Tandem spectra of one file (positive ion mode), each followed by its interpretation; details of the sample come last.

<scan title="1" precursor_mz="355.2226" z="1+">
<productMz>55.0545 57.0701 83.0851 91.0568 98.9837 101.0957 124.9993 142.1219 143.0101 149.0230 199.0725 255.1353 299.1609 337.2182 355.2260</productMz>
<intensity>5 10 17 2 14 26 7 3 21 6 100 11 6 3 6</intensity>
<annotation>"C4H7+" "C4H9+" "C6H11+" "" "H4O4P+" "C6H13O+" "C2H6O4P+" "" "C2H8O5P+" "" "C6H16O5P+ (loss of C10H20O)" "C10H24O5P+ (loss of C6H12O)" "C12H28O6P+ (loss of C4H8)" "" "C16H36O6P+ precursor"</annotation>
</scan>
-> Likely formula C16H35O6P ([M+H]+, ion C16H36O6P+). Observed at 1102 s.
Structure candidates for C16H35O6P [M+H]+, most likely first: CCCCOCCOP(=O)(OCCCC)OCCOCCCC (in silico) (0.22); something else (0.78)

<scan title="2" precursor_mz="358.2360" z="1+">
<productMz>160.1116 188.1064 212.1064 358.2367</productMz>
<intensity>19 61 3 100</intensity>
<annotation>"C11H14N+ (loss of C11H18O3)" "C12H14NO+ (loss of C10H18O2)" "C14H14NO+ (loss of C8H18O2)" "C22H32NO3+ precursor"</annotation>
</scan>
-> Likely formula C22H31NO3 ([M+H]+, ion C22H32NO3+). Observed at 1123 s.
Structure candidates for C22H31NO3 [M+H]+, most likely first: CC=Cc1cc2c(cn1)C(=O)C(C)(O)C(CC(=O)CCCCCCC)C2 (0.23); CC(=O)Nc1cc2c(cc1C(C)C)CCC1C(C)(C(=O)O)CCCC21C (0.19); something else (0.58)

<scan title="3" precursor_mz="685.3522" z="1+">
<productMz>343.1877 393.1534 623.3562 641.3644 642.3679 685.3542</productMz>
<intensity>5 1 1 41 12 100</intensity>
<annotation>"C19H28NaO4+" "" "" "C35H54NaO9+ (loss of CO2)" "" "C36H54NaO11+ precursor"</annotation>
</scan>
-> Likely formula C36H54O11 ([M+Na]+, ion C36H54NaO11+). Observed at 1107 s.

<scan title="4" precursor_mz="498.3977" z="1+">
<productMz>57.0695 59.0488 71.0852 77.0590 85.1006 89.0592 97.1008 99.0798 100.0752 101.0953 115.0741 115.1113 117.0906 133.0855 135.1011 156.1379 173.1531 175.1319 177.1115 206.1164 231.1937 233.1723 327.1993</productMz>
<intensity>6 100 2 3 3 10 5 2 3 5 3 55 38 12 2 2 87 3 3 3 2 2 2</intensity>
<annotation>"C4H9+" "C3H7O+" "" "" "" "C4H9O2+" "C7H13+" "" "" "C6H13O+" "" "C7H15O+" "C6H13O2+" "C6H13O3+" "" "" "C10H21O2+" "" "" "" "" "" ""</annotation>
</scan>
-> Likely formula C25H52O8 ([M+NH4]+, ion C25H56NO8+). Likely class: Organooxygen compounds. Observed at 1101 s.
Structure candidates for C25H52O8 [M+NH4]+, most likely first: CCCCOCC(C)OCC(C)OCC(C)OCC(C)OCC(C)OCC(C)OCC(C)O (0.36); CCCCOC(C)COC(C)COC(C)COC(C)COC(C)COC(C)COC(C)CO (0.07); CCC(C)OCC(C)OCC(C)OCC(C)OCC(C)OCC(C)OCC(C)OCC(C)O (0.05); CC(C)COC(C)COC(C)COC(C)COC(C)COC(C)COC(C)COC(C)CO (0.04); something else (0.48)

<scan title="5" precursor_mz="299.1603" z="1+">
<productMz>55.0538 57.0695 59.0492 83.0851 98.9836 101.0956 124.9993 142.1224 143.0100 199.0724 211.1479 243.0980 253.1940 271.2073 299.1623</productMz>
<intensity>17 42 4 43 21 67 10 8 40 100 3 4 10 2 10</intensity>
<annotation>"C4H7+" "C4H9+" "C3H7O+" "C6H11+" "H4O4P+" "C6H13O+ (loss of C6H15O5P)" "" "" "C2H8O5P+ (loss of C10H20O)" "C6H16O5P+ (loss of C6H12O)" "" "C8H20O6P+ (loss of C4H8)" "" "" "C12H28O6P+ precursor"</annotation>
</scan>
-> Putatively Bis(2-butoxyethyl) hydrogen phosphate (C12H27O6P, [M+H]+): CCCCOCCOP(=O)(O)OCCOCCCC. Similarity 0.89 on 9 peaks. Observed at 1117 s.

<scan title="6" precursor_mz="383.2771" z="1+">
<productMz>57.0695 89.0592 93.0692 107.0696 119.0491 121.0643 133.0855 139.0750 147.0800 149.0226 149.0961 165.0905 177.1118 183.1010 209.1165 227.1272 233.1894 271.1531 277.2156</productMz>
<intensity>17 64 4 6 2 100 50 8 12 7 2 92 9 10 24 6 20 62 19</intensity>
<annotation>"C4H9+" "" "" "C4H11O3+" "" "C8H9O+" "" "C8H11O2+" "C10H11O+" "C8H5O3+" "" "C10H13O2+" "" "C10H15O3+" "C12H17O3+ (loss of C10H22O2)" "C12H19O4+ (loss of C10H20O)" "C16H25O+ (loss of C6H14O4)" "C14H23O5+ (loss of C8H16)" "C18H29O2+ (loss of C4H10O3)"</annotation>
</scan>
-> The ion is C22H39O5+. Likely class: Benzene and substituted derivatives. Observed at 1111 s.

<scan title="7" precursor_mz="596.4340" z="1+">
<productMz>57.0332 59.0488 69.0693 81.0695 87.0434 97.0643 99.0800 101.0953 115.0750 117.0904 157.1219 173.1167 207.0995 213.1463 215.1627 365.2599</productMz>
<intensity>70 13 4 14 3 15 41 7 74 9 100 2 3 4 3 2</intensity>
<annotation>"C3H5O+" "C3H7O+" "C5H9+" "C6H9+" "" "C6H9O+" "C6H11O+" "C6H13O+" "C6H11O2+" "C6H13O2+" "C9H17O2+" "" "" "" "" ""</annotation>
</scan>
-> Likely formula C30H58O10 ([M+NH4]+, ion C30H62NO10+). Likely class: Organooxygen compounds. Observed at 1123 s.
Structure candidates for C30H58O10 [M+NH4]+, most likely first: C=CCOCC(C)OCC(C)OCC(C)OCC(C)OCC(C)OCC(C)OCC(C)OCC(C)OCC1CO1 (in silico) (0.18); something else (0.82)

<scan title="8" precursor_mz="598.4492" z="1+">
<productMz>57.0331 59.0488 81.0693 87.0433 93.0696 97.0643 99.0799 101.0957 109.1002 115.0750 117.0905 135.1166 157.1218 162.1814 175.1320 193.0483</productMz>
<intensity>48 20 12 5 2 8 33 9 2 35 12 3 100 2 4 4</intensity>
<annotation>"C3H5O+" "C3H7O+" "C6H9+" "C4H7O2+" "" "C6H9O+" "C6H11O+" "C6H13O+" "" "C6H11O2+" "C6H13O2+" "" "C9H17O2+" "" "C9H19O3+" "C10H9O4+"</annotation>
</scan>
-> Likely formula C30H60O10 ([M+NH4]+, ion C30H64NO10+). Observed at 1120 s.
Structure candidates for C30H60O10 [M+NH4]+, most likely first: C=CCOCC(C)OCC(C)OCC(C)OCC(C)OCC(C)OCC(C)OCC(C)OCC(C)OCC(C)O (in silico) (0.18); C=CCOC(C)COC(C)COC(C)COC(C)COC(C)COC(C)COC(C)COC(C)COC(C)CO (in silico) (0.05); something else (0.77)

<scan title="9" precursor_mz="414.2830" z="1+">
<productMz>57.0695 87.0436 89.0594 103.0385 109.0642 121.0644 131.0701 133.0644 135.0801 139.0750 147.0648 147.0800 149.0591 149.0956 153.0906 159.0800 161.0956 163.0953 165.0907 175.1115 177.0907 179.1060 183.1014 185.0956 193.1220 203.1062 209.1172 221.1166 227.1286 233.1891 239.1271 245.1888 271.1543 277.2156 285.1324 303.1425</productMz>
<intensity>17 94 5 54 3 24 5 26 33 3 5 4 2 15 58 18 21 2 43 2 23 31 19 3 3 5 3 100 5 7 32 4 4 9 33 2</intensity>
<annotation>"C4H9+" "C4H7O2+" "" "C4H7O3+" "" "C8H9O+" "C6H11O3+" "C9H9O+" "C9H11O+" "" "C6H11O4+" "" "" "C10H13O+" "C9H13O2+" "C11H11O+" "C11H13O+" "" "C10H13O2+" "" "C11H13O2+" "C11H15O2+" "C10H15O3+" "" "" "C13H15O2+" "" "C13H17O3+ (loss of C9H23NO3)" "" "C16H25O+ (loss of C6H15NO5)" "C13H19O4+ (loss of C9H21NO2)" "" "" "C18H29O2+ (loss of C4H11NO4)" "C14H21O6+ (loss of C8H19N)" ""</annotation>
</scan>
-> The ion is C22H40NO6+. Observed at 1113 s.

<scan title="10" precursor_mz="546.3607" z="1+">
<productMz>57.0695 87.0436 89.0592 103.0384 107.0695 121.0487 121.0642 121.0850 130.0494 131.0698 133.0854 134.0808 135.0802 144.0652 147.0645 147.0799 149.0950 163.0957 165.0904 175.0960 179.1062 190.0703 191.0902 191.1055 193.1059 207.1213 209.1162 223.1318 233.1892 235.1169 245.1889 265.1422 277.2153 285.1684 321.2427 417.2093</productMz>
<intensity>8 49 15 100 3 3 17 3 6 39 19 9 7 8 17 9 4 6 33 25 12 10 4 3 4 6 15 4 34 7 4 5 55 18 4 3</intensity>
<annotation>"C4H9+" "C4H7O2+" "C4H9O2+" "C4H7O3+" "" "" "C8H9O+" "" "" "C6H11O3+" "C6H13O3+" "" "C9H11O+" "" "C6H11O4+" "C10H11O+" "" "C7H15O4+" "C10H13O2+" "C8H15O4+" "C11H15O2+" "C7H12NO5+" "C8H15O5+" "" "" "C9H19O5+" "C12H17O3+" "" "C16H25O+" "C10H19O6+" "" "C15H21O4+" "C18H29O2+" "C15H25O5+" "" ""</annotation>
</scan>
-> Likely formula C28H48O9 ([M+NH4]+, ion C28H52NO9+). Likely class: Benzene and substituted derivatives. Observed at 1115 s.
Structure candidates for C28H48O9 [M+NH4]+, most likely first: CC(C)(C)CC(C)(C)c1ccc(OCCOCCOCCOCCOCCOCCOCC(=O)O)cc1 (in silico) (0.22); CCCCCCCCc1ccc(OCCOCCOCCOCCOCCOCCOCC(=O)O)cc1 (0.06); something else (0.72)

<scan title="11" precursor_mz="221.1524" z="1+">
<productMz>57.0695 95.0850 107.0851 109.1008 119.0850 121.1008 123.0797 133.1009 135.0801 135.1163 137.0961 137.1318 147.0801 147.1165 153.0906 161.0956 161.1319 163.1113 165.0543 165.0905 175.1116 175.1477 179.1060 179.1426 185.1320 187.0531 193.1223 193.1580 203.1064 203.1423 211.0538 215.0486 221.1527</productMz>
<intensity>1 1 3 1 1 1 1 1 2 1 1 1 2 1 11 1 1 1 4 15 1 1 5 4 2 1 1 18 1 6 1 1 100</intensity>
<annotation>"C4H9+ (loss of C10H12O2)" "" "C8H11+ (loss of C6H10O2)" "" "C9H11+ (loss of C5H10O2)" "" "C8H11O+ (loss of C6H10O)" "" "C9H11O+ (loss of C5H10O)" "C10H15+ (loss of C4H6O2)" "C9H13O+ (loss of C5H8O)" "" "C10H11O+ (loss of C4H10O)" "" "C9H13O2+ (loss of C5H8)" "" "C12H17+ (loss of C2H4O2)" "C11H15O+ (loss of C3H6O)" "" "C10H13O2+ (loss of C4H8)" "C12H15O+ (loss of C2H6O)" "C13H19+ (loss of CH2O2)" "C11H15O2+ (loss of C3H6)" "C12H19O+ (loss of C2H2O)" "C14H17+ (loss of 2 H2O)" "" "" "C13H21O+ (loss of CO)" "" "C14H19O+ (loss of H2O)" "" "" "C14H21O2+ precursor"</annotation>
</scan>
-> The ion is C14H21O2+. Observed at 1116 s.

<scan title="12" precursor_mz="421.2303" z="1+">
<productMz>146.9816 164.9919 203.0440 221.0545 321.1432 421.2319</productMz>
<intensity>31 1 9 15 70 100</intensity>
<annotation>"C2H5NaO4P+" "" "C6H13NaO4P+" "C6H15NaO5P+" "C12H27NaO6P+ (loss of C6H12O)" "C18H39NaO7P+ precursor"</annotation>
</scan>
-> Likely formula C18H39O7P ([M+Na]+, ion C18H39NaO7P+). Observed at 1117 s.
Structure candidates for C18H39O7P [M+Na]+, most likely first: Tri(butoxyethyl)phosphate, CCCCOCCOP(=O)(OCCOCCCC)OCCOCCCC (0.17); something else (0.83)

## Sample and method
Source given for the study: environmental samples
MS platform: LTQ Orbitrap Elite
This injection: extract: solid phase extraction, PPL 200 mg; material: bulk seawater dissolved organic matter
Study: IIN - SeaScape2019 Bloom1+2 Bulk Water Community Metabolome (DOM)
